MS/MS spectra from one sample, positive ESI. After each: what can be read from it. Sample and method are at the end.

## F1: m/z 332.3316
small (<25%): 92.0564
large (>25%): 91.0537 [C7H7+] 240.2679 [C16H34N+] 332.3328 [precursor]
Identity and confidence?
Benzyl-dimethyl-tetradecylammonium, CCCCCCCCCCCCCC[N+](C)(C)Cc1ccccc1 or a close isomer (C23H42N, [M]+). Class: Benzene and substituted derivatives. Confidence 0.92. RT 214 s.
Chance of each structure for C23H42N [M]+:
- Benzyl-dimethyl-tetradecylammonium, CCCCCCCCCCCCCC[N+](C)(C)Cc1ccccc1, p=0.92
- other, p=0.08

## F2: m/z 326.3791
small (<25%): 92.0587 95.0662 97.0958 107.0843 181.9337 184.2059 [C12H26N+] 187.2214 309.2748
large (>25%): 186.2216 [C12H28N+] 326.3788 [precursor]
What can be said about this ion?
Didecyl-dimethylammonium, CCCCCCCCCC[N+](C)(C)CCCCCCCCCC or a close isomer (C22H48N, [M]+). Confidence 0.97. RT 220 s.
Chance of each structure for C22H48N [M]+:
- Didecyl-dimethylammonium, CCCCCCCCCC[N+](C)(C)CCCCCCCCCC, p=0.42
- other, p=0.58

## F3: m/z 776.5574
small (<25%): 86.0958 [C5H12N+] 91.0533 93.0687 124.9991 185.0770 385.2751
large (>25%): 184.0724
What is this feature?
The ion is C45H79NO7P+. Confidence 0.98. RT 222 s.

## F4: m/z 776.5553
small (<25%): 81.0694 86.0955 [C5H12N+] 91.0539 93.0682 95.0846 124.9989 185.0752 385.2733 [C25H37O3+]
large (>25%): 184.0725
What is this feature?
The ion is C45H79NO7P+. Class: Glycerophospholipids. Confidence 0.98. RT 223 s.

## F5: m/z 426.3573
small (<25%): 83.0852 [C6H11+] 86.0965 [C5H12N+] 98.9830 184.0759 426.3525 [precursor]
large (>25%): 85.0283 [C4H5O2+]
Annotation?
The ion is C25H48NO4+. Class: Fatty Acyls. Confidence 1.00. RT 226 s.

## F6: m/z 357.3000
large (>25%): 79.0542 81.0694 [C6H9+] 83.0849 [C6H11+] 93.0697 [C7H9+] 95.0853 [C7H11+] 107.0842 [C8H11+] 121.1016 [C9H13+] 247.2416 [C18H31+] 265.2521 [C18H33O+] 339.2883 [C21H39O3+]
Identity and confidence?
C21H40O4, [M+H]+: MG 18:1 or an isomer (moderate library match). The chain is known only by its carbons and double bonds. RT 230 s.

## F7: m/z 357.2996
large (>25%): 79.0544 [C6H7+] 81.0689 [C6H9+] 83.0849 [C6H11+] 93.0683 [C7H9+] 95.0852 [C7H11+] 107.0857 [C8H11+] 121.0999 [C9H13+] 247.2418 [C18H31+] 265.2527 [C18H33O+] 339.2895 [C21H39O3+]
What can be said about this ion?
Tentative: MG 18:1 (C21H40O4, [M+H]+). RT 231 s.

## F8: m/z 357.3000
large (>25%): 79.0530 [C6H7+] 81.0692 [C6H9+] 83.0852 [C6H11+] 93.0680 [C7H9+] 95.0842 [C7H11+] 97.0999 [C7H13+] 135.1171 [C10H15+] 247.2444 265.2514 [C18H33O+] 339.2933
Annotation?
[M+H]+ of C21H40O4. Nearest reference: MG 18:1; the fit is partial. Double-bond position and branching are not determined. RT 233 s.

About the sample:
Organism or sample type: Mus musculus
Mass spectrometer: maXis
Study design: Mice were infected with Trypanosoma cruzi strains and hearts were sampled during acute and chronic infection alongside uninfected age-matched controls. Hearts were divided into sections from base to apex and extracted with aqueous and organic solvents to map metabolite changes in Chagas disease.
Health: uninfected control
Material: heart tissue
Dataset: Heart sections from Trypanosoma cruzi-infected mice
